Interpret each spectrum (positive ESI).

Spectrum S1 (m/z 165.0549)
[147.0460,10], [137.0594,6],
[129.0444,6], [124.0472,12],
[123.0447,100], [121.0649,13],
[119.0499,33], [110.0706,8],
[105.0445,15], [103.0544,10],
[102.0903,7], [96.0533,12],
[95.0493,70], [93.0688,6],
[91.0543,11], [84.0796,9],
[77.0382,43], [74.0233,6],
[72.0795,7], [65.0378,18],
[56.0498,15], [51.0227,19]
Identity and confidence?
The ion is C9H9O3+. RT = 86 s.
Assigned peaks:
- 51.0227: C4H3+
- 65.0378: C5H5+
- 77.0382: C6H5+
- 91.0543: C7H7+
- 95.0493: C6H7O+
- 103.0544: C8H7+
- 119.0499: C8H7O+
- 121.0649: C8H9O+
- 123.0447: C7H7O2+
- 137.0594: C8H9O2+

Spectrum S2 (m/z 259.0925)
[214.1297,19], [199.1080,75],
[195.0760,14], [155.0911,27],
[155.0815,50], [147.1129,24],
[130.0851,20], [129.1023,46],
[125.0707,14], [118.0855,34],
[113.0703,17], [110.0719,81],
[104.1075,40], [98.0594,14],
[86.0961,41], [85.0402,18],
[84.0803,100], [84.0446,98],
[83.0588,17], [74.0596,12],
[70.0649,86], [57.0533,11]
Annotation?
Ion formula probably C10H15N2O6+. RT = 79 s.
Assigned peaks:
- 70.0649: C4H8N+
- 74.0596: C3H8NO+
- 84.0446: C4H6NO+
- 84.0803: C5H10N+
- 85.0402: C3H5N2O+
- 86.0961: C5H12N+
- 98.0594: C5H8NO+
- 113.0703: C5H9N2O+
- 118.0855: C5H12NO2+
- 125.0707: C6H9N2O+
- 129.1023: C6H13N2O+
- 155.0815: C7H11N2O2+
- 195.0760: C9H11N2O3+

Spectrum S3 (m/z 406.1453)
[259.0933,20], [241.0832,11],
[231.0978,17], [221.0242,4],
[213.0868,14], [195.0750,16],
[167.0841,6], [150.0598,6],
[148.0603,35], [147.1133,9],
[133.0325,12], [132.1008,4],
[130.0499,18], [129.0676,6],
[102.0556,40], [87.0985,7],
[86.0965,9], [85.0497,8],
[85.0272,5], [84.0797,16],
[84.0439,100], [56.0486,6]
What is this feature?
Ion C15H24N3O10+, likely [M+H]+ of C15H23N3O10; structure open. RT = 95 s.
Chance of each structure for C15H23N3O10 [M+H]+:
- H-Glu-Glu-Glu-OH, NC(CCC(=O)O)C(=O)NC(CCC(=O)O)C(=O)NC(CCC(=O)O)C(=O)O, p=49%
- NC(CCC(=O)O)C(=O)OC(=O)CCC(N)C(=O)OC(=O)C(N)CCC(=O)O, p=3%
- other, p=48%
Assigned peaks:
- 56.0486: C3H6N+
- 84.0439: C4H6NO+
- 86.0965: C5H12N+
- 102.0556: C4H8NO2+
- 130.0499: C5H8NO3+
- 147.1133: C6H15N2O2+
- 148.0603: C5H10NO4+
- 213.0868: C9H13N2O4+
- 231.0978: C9H15N2O5+
- 241.0832: C10H13N2O5+
- 259.0933: C10H15N2O6+

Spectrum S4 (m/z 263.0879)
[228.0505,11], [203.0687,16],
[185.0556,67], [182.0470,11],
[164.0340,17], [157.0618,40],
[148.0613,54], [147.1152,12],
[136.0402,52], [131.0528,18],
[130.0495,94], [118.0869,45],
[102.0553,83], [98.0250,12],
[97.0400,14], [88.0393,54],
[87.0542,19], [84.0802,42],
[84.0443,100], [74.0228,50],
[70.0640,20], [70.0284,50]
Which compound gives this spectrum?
Tentative: Asp-Glu (C9H14N2O7, [M+H]+), NC(CC(=O)O)C(O)=NC(CCC(=O)O)C(=O)O, or a close isomer. RT = 77 s.
Assigned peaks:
- 70.0284: C3H4NO+
- 84.0443: C4H6NO+
- 88.0393: C3H6NO2+
- 102.0553: C4H8NO2+
- 130.0495: C5H8NO3+
- 136.0402: C7H6NO2+
- 148.0613: C5H10NO4+
- 157.0618: C6H9N2O3+
- 164.0340: C8H6NO3+
- 185.0556: C7H9N2O4+
- 228.0505: C9H10NO6+

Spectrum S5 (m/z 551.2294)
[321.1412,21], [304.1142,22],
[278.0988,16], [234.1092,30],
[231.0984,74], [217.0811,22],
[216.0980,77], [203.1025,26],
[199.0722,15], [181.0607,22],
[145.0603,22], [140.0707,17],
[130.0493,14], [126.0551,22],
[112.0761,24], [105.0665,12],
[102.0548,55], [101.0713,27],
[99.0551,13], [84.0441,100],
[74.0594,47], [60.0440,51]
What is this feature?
Ion C20H35N6O12+, likely [M+H]+ of C20H34N6O12; structure open. Class: Carboxylic acids and derivatives. RT = 80 s.
Chance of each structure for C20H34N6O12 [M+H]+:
- CC(O)C(N)C(=O)NC(CCC(=O)O)C(=O)NC(CO)C(=O)NC(CCC(N)=O)C(=O)NC(CO)C(=O)O (in silico), p=11%
- other, p=89%
Assigned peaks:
- 60.0440: C2H6NO+
- 74.0594: C3H8NO+
- 84.0441: C4H6NO+
- 99.0551: C4H7N2O+
- 101.0713: C4H9N2O+
- 102.0548: C4H8NO2+
- 105.0665: C3H9N2O2+
- 112.0761: C6H10NO+
- 126.0551: C6H8NO2+
- 130.0493: C5H8NO3+
- 140.0707: C7H10NO2+
- 145.0603: C5H9N2O3+
- 181.0607: C8H9N2O3+
- 203.1025: C8H15N2O4+
- 216.0980: C8H14N3O4+
- 217.0811: C6H11N5O4+•
- 234.1092: C8H16N3O5+
- 278.0988: C9H16N3O7+
- 304.1142: C11H18N3O7+
- 321.1412: C11H21N4O7+

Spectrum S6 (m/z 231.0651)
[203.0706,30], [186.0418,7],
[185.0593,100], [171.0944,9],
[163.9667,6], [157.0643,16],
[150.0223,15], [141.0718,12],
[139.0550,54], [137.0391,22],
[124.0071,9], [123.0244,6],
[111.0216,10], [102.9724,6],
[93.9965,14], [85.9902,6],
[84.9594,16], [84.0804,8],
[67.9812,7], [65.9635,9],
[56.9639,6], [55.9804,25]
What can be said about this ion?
The ion is C13H11O4+. RT = 64 s.
Assigned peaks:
- 139.0550: C11H7+
- 157.0643: C11H9O+
- 185.0593: C12H9O2+
- 203.0706: C12H11O3+

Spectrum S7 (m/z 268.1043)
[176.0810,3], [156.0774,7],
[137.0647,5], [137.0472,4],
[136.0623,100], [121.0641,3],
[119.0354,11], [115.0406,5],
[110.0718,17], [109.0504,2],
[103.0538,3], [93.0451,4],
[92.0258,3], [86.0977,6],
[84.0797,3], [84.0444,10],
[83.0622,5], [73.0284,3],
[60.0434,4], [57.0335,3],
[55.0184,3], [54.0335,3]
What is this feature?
Tentative: Adenosine (C10H13N5O4, [M+H]+), Nc1ncnc2c1ncn2C1OC(CO)C(O)C1O, or a close isomer. RT = 91 s.
Assigned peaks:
- 55.0184: C3H3O+
- 57.0335: C3H5O+
- 73.0284: C3H5O2+
- 119.0354: C5H3N4+
- 136.0623: C5H6N5+

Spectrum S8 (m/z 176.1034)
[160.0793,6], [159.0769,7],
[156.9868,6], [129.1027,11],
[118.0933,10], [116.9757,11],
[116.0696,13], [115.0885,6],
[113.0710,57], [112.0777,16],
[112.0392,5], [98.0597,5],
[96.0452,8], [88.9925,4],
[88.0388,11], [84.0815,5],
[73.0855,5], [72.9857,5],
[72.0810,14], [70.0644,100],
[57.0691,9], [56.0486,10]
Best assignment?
Ion C6H14N3O3+, likely [M+H]+ of C6H13N3O3; structure open. Class: Carboxylic acids and derivatives. RT = 94 s.
Chance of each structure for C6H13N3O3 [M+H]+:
- Citrulline, NC(=O)NCCCC(N)C(=O)O, p=25%
- other, p=75%
Assigned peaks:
- 56.0486: C3H6N+
- 57.0691: C4H9+
- 70.0644: C4H8N+
- 72.0810: C4H10N+
- 84.0815: C5H10N+
- 88.0388: C3H6NO2+
- 96.0452: C5H6NO+
- 98.0597: C5H8NO+
- 112.0392: C5H6NO2+
- 113.0710: C5H9N2O+
- 159.0769: C6H11N2O3+

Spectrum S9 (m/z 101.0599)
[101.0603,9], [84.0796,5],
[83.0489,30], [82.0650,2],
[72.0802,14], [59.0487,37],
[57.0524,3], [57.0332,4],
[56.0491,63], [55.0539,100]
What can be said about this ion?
Ion C5H9O2+, likely [M+H]+ of C5H8O2; structure open. RT = 78 s.
Chance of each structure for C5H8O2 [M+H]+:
- 5-valerolactone, O=C1CCCCO1, p=49%
- 4-pentenoic acid, C=CCCC(=O)O, p=5%
- Gamma-Valerolactone, CC1CCC(=O)O1, p=5%
- Glutaraldehyde, O=CCCCC=O, p=3%
- other, p=38%
Assigned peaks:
- 55.0539: C4H7+
- 57.0332: C3H5O+
- 59.0487: C3H7O+
- 83.0489: C5H7O+
- 101.0603: C5H9O2+ precursor

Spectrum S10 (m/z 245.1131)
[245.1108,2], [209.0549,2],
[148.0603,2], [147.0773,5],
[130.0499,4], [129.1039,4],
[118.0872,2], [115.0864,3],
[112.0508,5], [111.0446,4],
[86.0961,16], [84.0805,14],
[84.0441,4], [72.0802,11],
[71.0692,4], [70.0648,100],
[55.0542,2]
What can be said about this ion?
The ion is C10H17N2O5+. Class: Carboxylic acids and derivatives. RT = 83 s.
Assigned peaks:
- 70.0648: C4H8N+
- 72.0802: C4H10N+
- 84.0441: C4H6NO+
- 84.0805: C5H10N+
- 86.0961: C5H12N+
- 111.0446: C6H7O2+
- 130.0499: C5H8NO3+
- 147.0773: C5H11N2O3+
- 245.1108: C10H17N2O5+ precursor

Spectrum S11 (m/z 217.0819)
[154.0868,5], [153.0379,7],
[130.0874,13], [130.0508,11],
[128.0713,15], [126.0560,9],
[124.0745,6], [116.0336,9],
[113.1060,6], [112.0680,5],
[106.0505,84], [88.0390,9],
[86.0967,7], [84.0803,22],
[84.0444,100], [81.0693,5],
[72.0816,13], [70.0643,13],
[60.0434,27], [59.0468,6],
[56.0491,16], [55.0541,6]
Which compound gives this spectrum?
Ion C8H13N2O5+, likely [M+H]+ of C8H12N2O5; structure open. Class: Carboxylic acids and derivatives. RT = 95 s.
Chance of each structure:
- O=C1CCC(C(=O)NC(CO)C(=O)O)N1 as [M+H]+, p=43%
- H-glu-ser-oh, NC(CCC(=O)O)C(=O)NC(CO)C(=O)O as [M+H-H2O]+, p=7%
- other, p=50%
Assigned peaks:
- 55.0541: C4H7+
- 56.0491: C3H6N+
- 70.0643: C4H8N+
- 72.0816: C4H10N+
- 81.0693: C6H9+
- 84.0444: C4H6NO+
- 84.0803: C5H10N+
- 86.0967: C5H12N+
- 88.0390: C3H6NO2+
- 106.0505: C3H8NO3+
- 116.0336: C4H6NO3+
- 126.0560: C6H8NO2+
- 128.0713: C6H10NO2+
- 130.0508: C5H8NO3+
- 130.0874: C6H12NO2+

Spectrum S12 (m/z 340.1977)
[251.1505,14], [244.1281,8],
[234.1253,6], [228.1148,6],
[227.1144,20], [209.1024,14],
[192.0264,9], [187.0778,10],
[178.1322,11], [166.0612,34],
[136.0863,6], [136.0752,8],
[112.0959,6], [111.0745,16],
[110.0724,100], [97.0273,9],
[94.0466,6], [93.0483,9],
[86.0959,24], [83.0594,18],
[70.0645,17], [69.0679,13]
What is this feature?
The ion is C15H26N5O4+. RT = 92 s.
Chance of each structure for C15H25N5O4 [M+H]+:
- CCC(C)C(N)C(=O)NC(Cc1cnc[nH]1)C(=O)NC(C)C(=O)O, p=14%
- CCC(C)C(NC(=O)C(C)NC(=O)C(N)Cc1cnc[nH]1)C(=O)O, p=12%
- CCC(C)C(NC(=O)C(Cc1cnc[nH]1)NC(=O)C(C)N)C(=O)O, p=7%
- CCC(C)C(NC(=O)C(N)Cc1cnc[nH]1)C(=O)NC(C)C(=O)O, p=7%
- CC(C)CC(N)C(=O)NC(Cc1cnc[nH]1)C(=O)NC(C)C(=O)O, p=5%
- other, p=55%
Assigned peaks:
- 70.0645: C4H8N+
- 86.0959: C5H12N+
- 136.0752: C8H10NO+
- 136.0863: C7H10N3+
- 166.0612: C7H8N3O2+
- 227.1144: C9H15N4O3+
- 251.1505: C12H19N4O2+

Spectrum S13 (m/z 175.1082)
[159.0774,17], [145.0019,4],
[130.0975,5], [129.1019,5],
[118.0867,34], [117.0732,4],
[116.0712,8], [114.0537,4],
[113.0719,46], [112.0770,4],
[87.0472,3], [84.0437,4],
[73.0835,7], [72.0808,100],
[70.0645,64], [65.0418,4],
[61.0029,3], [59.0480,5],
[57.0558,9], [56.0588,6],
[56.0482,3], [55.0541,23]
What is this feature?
Ion C7H15N2O3+, likely [M+H]+ of C7H14N2O3; structure open. Class: Carboxylic acids and derivatives. RT = 88 s.
Chance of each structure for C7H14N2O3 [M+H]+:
- Gly-Val, CC(C)C(NC(=O)CN)C(=O)O, p=21%
- other, p=79%
Assigned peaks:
- 55.0541: C4H7+
- 70.0645: C4H8N+
- 72.0808: C4H10N+
- 113.0719: C5H9N2O+
- 116.0712: C5H10NO2+
- 118.0867: C5H12NO2+
- 129.1019: C6H13N2O+
- 159.0774: C6H11N2O3+

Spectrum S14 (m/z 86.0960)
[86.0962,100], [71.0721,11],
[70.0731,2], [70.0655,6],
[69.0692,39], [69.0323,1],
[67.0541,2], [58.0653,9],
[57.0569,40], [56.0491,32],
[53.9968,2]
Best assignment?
Ion C5H12N+, likely [M+H]+ of C5H11N; structure open. RT = 112 s.
Chance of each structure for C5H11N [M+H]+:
- pentan-2-imine, CCCC(C)=N, p=6%
- 2-methylbutan-1-imine, CCC(C)C=N, p=6%
- other, p=88%
Assigned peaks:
- 56.0491: C3H6N+
- 58.0653: C3H8N+
- 69.0692: C5H9+
- 70.0655: C4H8N+
- 86.0962: C5H12N+ precursor

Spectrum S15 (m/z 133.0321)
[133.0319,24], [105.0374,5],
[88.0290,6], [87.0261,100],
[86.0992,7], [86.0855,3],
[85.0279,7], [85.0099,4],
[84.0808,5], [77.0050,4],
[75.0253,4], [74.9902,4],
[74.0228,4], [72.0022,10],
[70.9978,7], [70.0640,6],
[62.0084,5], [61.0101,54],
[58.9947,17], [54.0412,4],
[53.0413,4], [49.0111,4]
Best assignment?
Ion C5H9O2S+, likely [M+H]+ of C5H8O2S; structure open. RT = 84 s.
Chance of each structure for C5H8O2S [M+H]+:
- 3-methylsulfanyloxolan-2-one, CSC1CCOC1=O, p=42%
- other, p=58%
Assigned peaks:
- 58.9947: C2H3S+
- 61.0101: C2H5S+
- 74.9902: C2H3OS+
- 85.0279: C4H5O2+
- 87.0261: C4H7S+
- 105.0374: C4H9OS+
- 133.0319: C5H9O2S+ precursor

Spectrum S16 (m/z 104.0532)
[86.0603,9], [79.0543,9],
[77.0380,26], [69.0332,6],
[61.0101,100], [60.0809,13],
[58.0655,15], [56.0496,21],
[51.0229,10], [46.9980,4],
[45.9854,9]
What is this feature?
The ion is C4H10NS+. May be an in-source fragment. RT = 84 s.
Assigned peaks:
- 51.0229: C4H3+
- 56.0496: C3H6N+
- 58.0655: C3H8N+
- 60.0809: C3H10N+
- 61.0101: C2H5S+

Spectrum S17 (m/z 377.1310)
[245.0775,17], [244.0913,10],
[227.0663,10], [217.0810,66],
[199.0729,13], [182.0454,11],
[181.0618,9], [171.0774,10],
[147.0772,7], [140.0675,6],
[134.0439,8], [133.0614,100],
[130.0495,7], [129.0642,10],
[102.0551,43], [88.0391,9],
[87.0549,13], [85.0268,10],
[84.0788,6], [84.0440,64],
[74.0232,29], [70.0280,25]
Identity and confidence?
Ion C13H21N4O9+, likely [M+H]+ of C13H20N4O9; structure open. RT = 76 s.
Chance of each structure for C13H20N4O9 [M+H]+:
- Asp-Glu-Asn, NC(=O)CC(NC(=O)C(CCC(=O)O)NC(=O)C(N)CC(=O)O)C(=O)O, p=46%
- Glu-Asp-Asn, NC(=O)CC(NC(=O)C(CC(=O)O)NC(=O)C(N)CCC(=O)O)C(=O)O, p=3%
- other, p=51%
Assigned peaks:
- 70.0280: C3H4NO+
- 74.0232: C2H4NO2+
- 84.0440: C4H6NO+
- 87.0549: C3H7N2O+
- 88.0391: C3H6NO2+
- 102.0551: C4H8NO2+
- 130.0495: C5H8NO3+
- 133.0614: C4H9N2O3+
- 147.0772: C5H11N2O3+
- 171.0774: C7H11N2O3+
- 181.0618: C8H9N2O3+
- 182.0454: C8H8NO4+
- 227.0663: C9H11N2O5+
- 245.0775: C9H13N2O6+

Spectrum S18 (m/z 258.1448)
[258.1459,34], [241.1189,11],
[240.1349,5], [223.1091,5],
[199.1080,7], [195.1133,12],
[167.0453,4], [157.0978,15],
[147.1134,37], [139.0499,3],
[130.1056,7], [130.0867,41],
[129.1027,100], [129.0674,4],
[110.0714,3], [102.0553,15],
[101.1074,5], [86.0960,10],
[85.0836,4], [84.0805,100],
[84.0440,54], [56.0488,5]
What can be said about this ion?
The ion is C11H20N3O4+. RT = 80 s.
Assigned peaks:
- 56.0488: C3H6N+
- 84.0440: C4H6NO+
- 84.0805: C5H10N+
- 86.0960: C5H12N+
- 101.1074: C5H13N2+
- 102.0553: C4H8NO2+
- 129.1027: C6H13N2O+
- 130.0867: C6H12NO2+
- 147.1134: C6H15N2O2+
- 157.0978: C7H13N2O2+
- 195.1133: C10H15N2O2+
- 199.1080: C9H15N2O3+
- 223.1091: C11H15N2O3+
- 240.1349: C11H18N3O3+
- 241.1189: C11H17N2O4+
- 258.1459: C11H20N3O4+ precursor

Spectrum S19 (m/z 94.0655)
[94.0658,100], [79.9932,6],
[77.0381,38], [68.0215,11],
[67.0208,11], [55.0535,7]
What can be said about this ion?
The ion is C6H8N+. RT = 39 s.
Assigned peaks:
- 55.0535: C4H7+
- 77.0381: C6H5+
- 94.0658: C6H8N+ precursor

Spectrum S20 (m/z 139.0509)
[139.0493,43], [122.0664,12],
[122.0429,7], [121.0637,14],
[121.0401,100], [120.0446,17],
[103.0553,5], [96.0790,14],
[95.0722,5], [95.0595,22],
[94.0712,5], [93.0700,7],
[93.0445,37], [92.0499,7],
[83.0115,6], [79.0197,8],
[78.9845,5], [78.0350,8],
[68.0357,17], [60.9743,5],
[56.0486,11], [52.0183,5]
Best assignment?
Ion C6H7N2O2+, likely [M+H]+ of C6H6N2O2; structure open. RT = 96 s.
Chance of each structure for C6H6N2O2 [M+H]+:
- Urocanic acid, O=C(O)C=Cc1cnc[nH]1, p=34%
- 2-aminonicotinic acid, Nc1ncccc1C(=O)O, p=5%
- 4-aminonicotinic acid, Nc1ccncc1C(=O)O, p=3%
- other, p=58%
Assigned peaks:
- 52.0183: C3H2N+
- 56.0486: C3H6N+
- 93.0445: C5H5N2+
- 95.0595: C5H7N2+
- 121.0401: C6H5N2O+
- 139.0493: C6H7N2O2+ precursor

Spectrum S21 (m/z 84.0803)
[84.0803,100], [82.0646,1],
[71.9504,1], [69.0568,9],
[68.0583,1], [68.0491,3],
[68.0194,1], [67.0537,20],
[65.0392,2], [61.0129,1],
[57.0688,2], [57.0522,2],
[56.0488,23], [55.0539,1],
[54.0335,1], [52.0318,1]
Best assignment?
The ion is C5H10N+. May be an in-source fragment. RT = 65 s.
Assigned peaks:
- 54.0335: C3H4N+
- 56.0488: C3H6N+
- 67.0537: C5H7+
- 68.0491: C4H6N+
- 84.0803: C5H10N+ precursor

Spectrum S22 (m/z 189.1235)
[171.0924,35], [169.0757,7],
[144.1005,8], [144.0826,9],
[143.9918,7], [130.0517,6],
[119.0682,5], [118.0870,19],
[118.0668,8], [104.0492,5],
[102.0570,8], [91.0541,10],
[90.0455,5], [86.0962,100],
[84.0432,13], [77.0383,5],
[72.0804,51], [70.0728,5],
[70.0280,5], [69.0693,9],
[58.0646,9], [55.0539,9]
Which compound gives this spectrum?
Ion C8H17N2O3+, likely [M+H]+ of C8H16N2O3; structure open. RT = 113 s.
Assigned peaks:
- 55.0539: C4H7+
- 58.0646: C3H8N+
- 69.0693: C5H9+
- 70.0280: C3H4NO+
- 72.0804: C4H10N+
- 77.0383: C6H5+
- 86.0962: C5H12N+
- 91.0541: C7H7+
- 104.0492: C7H6N+
- 118.0870: C5H12NO2+

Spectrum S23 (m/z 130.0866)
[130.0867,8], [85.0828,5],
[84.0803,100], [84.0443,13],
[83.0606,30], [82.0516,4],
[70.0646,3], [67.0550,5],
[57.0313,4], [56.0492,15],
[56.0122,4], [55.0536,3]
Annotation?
The ion is C6H12NO2+. Class: Carboxylic acids and derivatives. May be an in-source fragment. RT = 77 s.
Assigned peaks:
- 56.0122: C2H2NO+
- 56.0492: C3H6N+
- 67.0550: C5H7+
- 84.0443: C4H6NO+
- 84.0803: C5H10N+
- 130.0867: C6H12NO2+ precursor

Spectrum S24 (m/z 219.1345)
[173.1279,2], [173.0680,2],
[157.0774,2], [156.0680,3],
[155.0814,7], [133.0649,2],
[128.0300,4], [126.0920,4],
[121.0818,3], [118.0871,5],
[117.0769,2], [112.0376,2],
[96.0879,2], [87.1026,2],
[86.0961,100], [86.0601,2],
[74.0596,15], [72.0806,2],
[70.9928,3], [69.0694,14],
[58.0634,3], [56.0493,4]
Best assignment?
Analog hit: gamma-Glutamyl-2-aminobutyric acid | CCC(NC(=O)CCC(N)C(=O)O)C(=O)O | [M+H]+ | delta -13.9793 | +H2 -O. 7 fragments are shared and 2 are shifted. Likely C9H18N2O4, observed as [M+H]+. The formula is firmer than the structure. RT = 109 s.
Assigned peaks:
- 56.0493: C3H6N+
- 69.0694: C5H9+
- 72.0806: C4H10N+
- 74.0596: C3H8NO+
- 86.0961: C5H12N+
- 118.0871: C5H12NO2+
- 173.1279: C8H17N2O2+

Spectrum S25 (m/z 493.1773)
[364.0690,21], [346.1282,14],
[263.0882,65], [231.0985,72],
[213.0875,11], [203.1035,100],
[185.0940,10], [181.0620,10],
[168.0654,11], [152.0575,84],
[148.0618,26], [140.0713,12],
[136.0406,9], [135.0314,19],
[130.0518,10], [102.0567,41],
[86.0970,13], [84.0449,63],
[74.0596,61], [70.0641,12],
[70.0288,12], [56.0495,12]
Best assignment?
Ion C18H29N4O12+, likely [M+H]+ of C18H28N4O12; structure open. Class: Polypeptides. RT = 100 s.
Chance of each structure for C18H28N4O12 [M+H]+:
- CC(O)C(N)C(=O)NC(CCC(=O)O)C(=O)NC(CC(=O)O)C(=O)NC(CCC(=O)O)C(=O)O (in silico), p=14%
- other, p=86%
Assigned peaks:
- 56.0495: C3H6N+
- 70.0288: C3H4NO+
- 74.0596: C3H8NO+
- 84.0449: C4H6NO+
- 86.0970: C5H12N+
- 135.0314: C7H5NO2+•
- 140.0713: C7H10NO2+
- 152.0575: C7H8N2O2+•
- 168.0654: C8H10NO3+
- 181.0620: C8H9N2O3+
- 203.1035: C8H15N2O4+
- 213.0875: C9H13N2O4+
- 231.0985: C9H15N2O5+
- 263.0882: C9H15N2O7+

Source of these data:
Sample origin: Pseudomonas aeruginosa
Instrument: timsTOF Pro
Extract: methanol
Method: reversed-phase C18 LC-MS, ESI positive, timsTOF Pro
Time: grown to OD600 about 2
Medium: LB medium
Material: bacterial cell pellet
Strain: isolate F1864
Title: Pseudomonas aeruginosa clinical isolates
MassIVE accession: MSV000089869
